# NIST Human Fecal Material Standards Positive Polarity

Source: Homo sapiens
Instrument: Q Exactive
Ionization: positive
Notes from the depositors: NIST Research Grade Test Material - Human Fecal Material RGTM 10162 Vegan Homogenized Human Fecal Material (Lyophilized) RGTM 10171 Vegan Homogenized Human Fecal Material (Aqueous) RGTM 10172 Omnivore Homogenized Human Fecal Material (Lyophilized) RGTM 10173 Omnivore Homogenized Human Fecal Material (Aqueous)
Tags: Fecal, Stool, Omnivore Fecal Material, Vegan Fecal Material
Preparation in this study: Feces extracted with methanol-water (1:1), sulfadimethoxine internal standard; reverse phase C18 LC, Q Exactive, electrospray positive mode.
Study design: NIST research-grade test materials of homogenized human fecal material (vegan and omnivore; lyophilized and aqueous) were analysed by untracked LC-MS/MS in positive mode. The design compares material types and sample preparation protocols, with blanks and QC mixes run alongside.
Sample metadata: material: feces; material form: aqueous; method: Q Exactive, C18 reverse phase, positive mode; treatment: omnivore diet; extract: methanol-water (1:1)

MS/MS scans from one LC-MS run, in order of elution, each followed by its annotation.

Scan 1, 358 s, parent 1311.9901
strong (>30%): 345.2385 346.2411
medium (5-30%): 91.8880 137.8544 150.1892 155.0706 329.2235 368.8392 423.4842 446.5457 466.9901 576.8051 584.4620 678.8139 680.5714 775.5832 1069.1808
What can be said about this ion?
Not annotated.

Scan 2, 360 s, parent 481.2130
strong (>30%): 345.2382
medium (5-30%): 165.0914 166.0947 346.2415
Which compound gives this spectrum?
Unassigned.

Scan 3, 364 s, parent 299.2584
strong (>30%): 57.0704 [C4H9+] 67.0547 [C5H7+] 69.0703 [C5H9+] 71.0859 [C5H11+] 81.0701 [C6H9+] 83.0858 [C6H11+] 95.0857 [C7H11+] 97.1013 [C7H13+] 109.1014 [C8H13+] 111.1171 [C8H15+] 123.1171 [C9H15+] 141.1279 [C9H17O+] 245.2267 [C18H29+ (loss of 3 H2O)] 299.2584 [precursor]
medium (5-30%): 55.0548 [C4H7+] 79.0545 [C6H7+] 91.0543 [C7H7+] 107.0857 [C8H11+] 119.0859 [C9H11+] 121.1015 [C9H13+] 125.1329 [C9H17+] 133.1016 [C10H13+] 135.1172 [C10H15+] 137.1330 [C10H17+] 147.1172 [C11H15+] 149.1328 [C11H17+] 151.1121 [C10H15O+] 161.1327 [C12H17+] 163.1484 [C12H19+] 165.1277 175.1485 179.1798 [C13H23+] 189.1644 253.2528 [C17H33O+ (loss of CH2O2)] 263.2372 [C18H31O+ (loss of 2 H2O)] 281.2479 [C18H33O2+ (loss of H2O)]
Identity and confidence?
Composition C18H35O3+; not identified further. Class: Fatty Acyls.

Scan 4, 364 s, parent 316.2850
strong (>30%): 57.0704 [C4H9+] 69.0703 [C5H9+] 71.0859 [C5H11+] 81.0701 [C6H9+] 83.0857 [C6H11+] 95.0857 [C7H11+] 97.1014 [C7H13+] 123.1171 [C9H15+] 141.1278 263.2373 [C18H31O+ (loss of 2 H2O + NH3)] 299.2584 [C18H35O3+ (loss of NH3)]
medium (5-30%): 55.0548 [C4H7+] 67.0546 [C5H7+] 107.0858 [C8H11+] 109.1015 [C8H13+] 111.1171 [C8H15+] 119.0859 [C9H11+] 121.1015 [C9H13+] 125.1329 133.1016 [C10H13+] 135.1172 [C10H15+] 137.1330 [C10H17+] 147.1172 [C11H15+] 149.1328 [C11H17+] 151.1120 [C10H15O+] 161.1327 [C12H17+] 163.1483 [C12H19+] 165.1277 175.1486 179.1434 245.2267 [C18H29+ (loss of H9NO3)] 246.2301 253.2529 [C17H33O+ (loss of CH5NO2)] 264.2407 281.2479 [C18H33O2+ (loss of H2O + NH3)] 300.2618
Best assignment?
Level 3: related to the [M+NH4]+ ion of Neodihydroprotolichesterinic acid, CC1C(=O)OC(CCCCCCCCCC(C)(C)C)C1C(=O)O, with -CO (-27.9949 Da). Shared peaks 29, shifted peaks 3. Likely C18H34O3, observed as [M+NH4]+. The link is tentative.

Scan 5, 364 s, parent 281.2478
strong (>30%): 57.0704 [C4H9+] 67.0547 [C5H7+] 69.0703 [C5H9+] 71.0859 [C5H11+] 81.0702 [C6H9+] 83.0858 [C6H11+] 95.0857 [C7H11+] 97.1014 [C7H13+] 109.1015 [C8H13+] 123.1172 [C9H15+] 141.1279 [C9H17O+]
medium (5-30%): 55.0548 [C4H7+] 73.0652 [C4H9O+] 79.0545 [C6H7+] 85.0649 [C5H9O+] 85.1014 [C6H13+] 91.0543 [C7H7+] 93.0700 [C7H9+] 97.0650 [C6H9O+] 105.0702 [C8H9+] 107.0858 [C8H11+] 111.0807 [C7H11O+] 111.1171 [C8H15+] 119.0859 [C9H11+] 121.1016 [C9H13+] 133.1016 [C10H13+] 135.1172 [C10H15+] 137.1330 [C10H17+] 142.1313 147.1172 [C11H15+] 149.1329 [C11H17+] 161.1328 163.1483 [C12H19+] 175.1489 245.2268 [C18H29+ (loss of 2 H2O)] 263.2373 [C18H31O+ (loss of H2O)]
What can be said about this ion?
Composition C18H33O2+; not identified further. Class: Fatty Acyls.

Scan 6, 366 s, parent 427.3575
strong (>30%): 165.0914 [C10H13O2+]
medium (5-30%): 81.0702 [C6H9+] 95.0857 [C7H11+] 109.1014 [C8H13+] 166.0947 205.1229 [C13H17O2+] 359.2552
weak (<5%): 69.0703 [C5H9+] 83.0858 111.0808 111.1169 123.1171 [C9H15+] 409.3471 [C29H45O+ (loss of H2O)]
Identity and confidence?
Composition C29H47O2+; not identified further.

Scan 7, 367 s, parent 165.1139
strong (>30%): 84.9599 107.0606 [C6H7N2+ (loss of C2H6N2)] 120.0812 124.0874 [C6H10N3+ (loss of C2H3N)] 148.0873 [C8H10N3+ (loss of NH3)]
medium (5-30%): 59.0609 [C2H7N2+] 83.0606 [C4H7N2+ (loss of C4H6N2)] 125.0714 165.1138 [precursor]
weak (<5%): 102.9706 149.0910
What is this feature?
Composition C8H13N4+; not identified further.

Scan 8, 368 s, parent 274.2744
strong (>30%): 274.2745 [precursor]
medium (5-30%): 57.0704 [C4H9+] 59.0497 [C3H7O+] 71.0859 [C5H11+] 85.1014 [C6H13+] 88.0759 [C4H10NO+] 106.0865 [C4H12NO2+]
weak (<5%): 55.9008 65.0811 70.0655 [C4H8N+] 76.9278 91.8883 102.0917 [C5H12NO+] 117.9829 118.8360 172.9414 208.8487 221.9897 256.2638 [C16H34NO+ (loss of H2O)]
Annotation?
Composition C16H36NO2+; not identified further.

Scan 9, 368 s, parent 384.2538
strong (>30%): 86.0966 [C5H12N+] 135.0445 [C8H7O2+] 384.2541 [precursor]
medium (5-30%): 57.0704 [C4H9+] 67.0547 [C5H7+] 95.0858 [C7H11+] 131.0496 [C9H7O+] 136.0479 161.0599 [C10H9O2+] 175.0760 [C11H11O2+] 187.0760 [C12H11O2+] 283.1694 [C19H23O2+] 343.2225
weak (<5%): 71.0859 74.0968 [C4H12N+] 81.0702 [C6H9+] 91.0544 [C7H7+] 107.0858 123.0444 [C7H7O2+] 128.1077 [C7H14NO+] 145.0654 149.0604 [C9H9O2+] 173.0607 [C11H9O2+] 185.0607 [C12H9O2+] 344.2256
Identity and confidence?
Tentative: guineensine (C24H33NO3, [M+H]+), CC(C)CNC(=O)C=CC=CCCCCCCC=Cc1ccc2c(c1)OCO2, or a close isomer. Branching and double-bond position are not determined by this spectrum. Compound class: Organoheterocyclic compounds / Benzodioxoles.

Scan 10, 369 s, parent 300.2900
strong (>30%): 62.0606 [C2H8NO+]
medium (5-30%): 57.0704 [C4H9+] 71.0859 [C5H11+] 283.2636 [C18H35O2+ (loss of NH3)] 300.2902 [precursor]
weak (<5%): 81.0702 [C6H9+] 83.0858 [C6H11+] 95.0857 [C7H11+] 282.2796 [C18H36NO+ (loss of H2O)]
Annotation?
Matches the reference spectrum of Palmitoylethanolamide. Formula C18H37NO2, ion [M+H]+, structure CCCCCCCCCCCCCCCC(=O)NCCO. The spectrum does not place double bonds or branches.

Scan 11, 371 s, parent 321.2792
strong (>30%): 67.0546 [C5H7+] 69.0703 [C5H9+] 79.0545 [C6H7+] 81.0701 [C6H9+] 87.0442 [C4H7O2+] 93.0701 [C7H9+] 95.0857 [C7H11+] 107.0858 [C8H11+] 109.1015 [C8H13+] 113.0600 [C6H9O2+] 121.1015 [C9H13+] 321.2792 [precursor]
medium (5-30%): 55.0548 [C4H7+] 57.0704 [C4H9+] 69.0339 [C4H5O+] 81.0338 [C5H5O+] 82.0735 83.0858 [C6H11+] 91.0544 [C7H7+] 95.0493 [C6H7O+] 96.0890 97.0650 [C6H9O+] 97.1013 [C7H13+] 105.0702 [C8H9+] 119.0859 [C9H11+] 123.1171 [C9H15+] 131.0860 [C10H11+] 133.1016 [C10H13+] 135.1172 [C10H15+] 137.1330 [C10H17+] 145.1017 [C11H13+] 147.1172 [C11H15+] 149.1328 [C11H17+] 161.1328 [C12H17+] 163.1484 [C12H19+] 173.1330 [C13H17+]
Annotation?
Composition C21H37O2+; not identified further.

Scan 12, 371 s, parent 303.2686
strong (>30%): 67.0547 [C5H7+] 69.0703 [C5H9+] 81.0338 [C5H5O+] 81.0702 [C6H9+] 83.0858 [C6H11+] 90.9768 93.0701 [C7H9+] 95.0857 [C7H11+] 107.0858 [C8H11+] 109.1015 [C8H13+] 119.0859 [C9H11+] 121.1016 [C9H13+] 133.1017 [C10H13+] 145.1017 [C11H13+] 285.2581 [C21H33+ (loss of H2O)] 303.2688 [precursor]
medium (5-30%): 55.0548 [C4H7+] 57.0705 [C4H9+] 79.0545 [C6H7+] 91.0544 [C7H7+] 95.0493 [C6H7O+] 97.1014 [C7H13+] 105.0703 [C8H9+] 111.1171 [C8H15+] 121.0652 [C8H9O+] 123.0809 [C8H11O+] 123.1174 [C9H15+] 131.0860 [C10H11+] 135.0808 [C9H11O+] 135.1173 [C10H15+] 137.0967 [C9H13O+] 147.1173 [C11H15+] 159.1171 [C12H15+] 173.1331 [C13H17+] 187.1486 [C14H19+] 286.2611
Annotation?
Composition C21H35O+; not identified further.
Candidates for C21H34O [M+H]+, with the chance of each: 2-[(8Z,11Z)-heptadeca-8,11-dienyl]furan, CCCCCC=CCC=CCCCCCCCc1ccco1 (0.11) | other (0.89)

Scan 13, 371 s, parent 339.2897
strong (>30%): 67.0547 [C5H7+] 69.0703 [C5H9+] 81.0701 [C6H9+] 83.0858 [C6H11+] 93.0701 [C7H9+] 95.0857 [C7H11+] 109.1015 [C8H13+] 113.0600 [C6H9O2+] 121.1015 [C9H13+] 135.1173 [C10H15+]
medium (5-30%): 55.0548 [C4H7+] 57.0704 [C4H9+] 79.0545 [C6H7+] 81.0337 [C5H5O+] 85.0286 [C4H5O2+] 87.0443 [C4H7O2+] 91.0543 [C7H7+] 95.0494 [C6H7O+] 97.1014 [C7H13+] 105.0702 [C8H9+] 107.0858 [C8H11+] 119.0859 [C9H11+] 122.1051 123.1172 [C9H15+] 131.0860 [C10H11+] 133.1016 [C10H13+] 137.0966 [C9H13O+] 145.1015 [C11H13+] 147.1172 [C11H15+] 149.1328 [C11H17+] 159.1170 [C12H15+] 173.1328 [C13H17+] 247.2424 [C18H31+ (loss of C3H8O3)] 285.2583 [C21H33+ (loss of 3 H2O)] 303.2688 [C21H35O+ (loss of 2 H2O)] 321.2793 [C21H37O2+ (loss of H2O)]
What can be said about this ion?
Composition C21H39O3+; not identified further.

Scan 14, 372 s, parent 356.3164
strong (>30%): 67.0547 [C5H7+] 81.0702 [C6H9+] 95.0857 [C7H11+] 109.1015 [C8H13+] 121.1015 [C9H13+] 321.2793 [C21H37O2+ (loss of H2O + NH3)]
medium (5-30%): 55.0548 57.0704 69.0703 [C5H9+] 79.0545 [C6H7+] 81.0338 83.0858 [C6H11+] 85.0287 87.0443 91.0544 [C7H7+] 93.0701 [C7H9+] 97.1014 [C7H13+] 105.0700 [C8H9+] 107.0858 [C8H11+] 113.0600 119.0859 [C9H11+] 123.1172 [C9H15+] 131.0860 [C10H11+] 133.1017 [C10H13+] 135.1173 [C10H15+] 137.1330 [C10H17+] 147.1173 [C11H15+] 149.1328 [C11H17+] 161.1326 [C12H17+] 163.1484 [C12H19+] 173.1330 175.1488 [C13H19+] 247.2427 [C18H31+] 285.2578 303.2688 322.2829
What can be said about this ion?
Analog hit: MG 18:2 | [M+NH4]+ | delta -15.9949 | -O. (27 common, 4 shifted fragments) Likely C21H38O3, observed as [M+NH4]+. The scaffold is a hypothesis.

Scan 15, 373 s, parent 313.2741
strong (>30%): 113.0600 [C6H9O2+] 295.2637 [C19H35O2+ (loss of H2O)]
medium (5-30%): 67.0547 [C5H7+] 69.0703 [C5H9+] 71.0496 [C4H7O+] 81.0702 [C6H9+] 83.0858 [C6H11+] 85.0286 [C4H5O2+] 87.0442 [C4H7O2+] 95.0493 [C6H7O+] 95.0857 [C7H11+] 97.1014 [C7H13+] 114.0634 121.1015 [C9H13+] 296.2674
weak (<5%): 55.0184 [C3H3O+] 55.0548 57.0705 [C4H9+] 91.0544 93.0701 109.1015 237.2218 [C16H29O+ (loss of C3H8O2)]
What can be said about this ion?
Composition C19H37O3+; not identified further.

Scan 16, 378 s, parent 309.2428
strong (>30%): 71.0859 [C5H11+] 93.0701 [C7H9+] 99.0807 [C6H11O+] 135.1173 [C10H15+] 179.1435 [C12H19O+] 277.2167 [C18H29O2+ (loss of CH4O)]
medium (5-30%): 55.0548 [C4H7+] 67.0547 [C5H7+] 69.0703 [C5H9+] 79.0545 [C6H7+] 81.0702 [C6H9+] 83.0858 [C6H11+] 91.0544 [C7H7+] 95.0857 [C7H11+] 105.0702 [C8H9+] 107.0858 [C8H11+] 109.1015 [C8H13+] 119.0859 [C9H11+] 121.1016 [C9H13+] 133.1017 [C10H13+] 149.1329 [C11H17+] 151.1121 [C10H15O+] 161.1328 [C12H17+] 180.1468 278.2200
weak (<5%): 72.0892 83.0494 [C5H7O+] 97.0650 [C6H9O+] 97.1014 107.0494 136.1207 137.0967 145.1017 [C11H13+] 147.1172 163.1122 [C11H15O+] 177.1281 [C12H17O+]
Best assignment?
Composition C19H33O3+; not identified further.

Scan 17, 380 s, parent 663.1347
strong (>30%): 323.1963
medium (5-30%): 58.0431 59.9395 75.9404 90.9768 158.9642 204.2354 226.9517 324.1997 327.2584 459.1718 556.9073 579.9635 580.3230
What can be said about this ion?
Unassigned.

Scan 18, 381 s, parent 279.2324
strong (>30%): 67.0547 [C5H7+] 81.0702 [C6H9+] 95.0857 [C7H11+] 109.1015 [C8H13+] 123.1172 [C9H15+]
medium (5-30%): 55.0548 [C4H7+] 69.0703 [C5H9+] 82.0735 83.0857 [C6H11+] 93.0700 [C7H9+] 96.0891 97.1014 [C7H13+] 107.0858 [C8H11+] 121.1015 [C9H13+] 135.1173 [C10H15+] 137.1331 [C10H17+] 149.0237 279.2325 [precursor]
weak (<5%): 64.9779 68.0581 110.1049 119.0861 124.1207 133.1015 [C10H13+] 147.1174 [C11H15+] 149.1328 151.1486 [C11H19+] 159.1171 161.1329 [C12H17+] 173.1329 261.2223 [C18H29O+ (loss of H2O)]
Best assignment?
Composition C18H31O2+; not identified further.
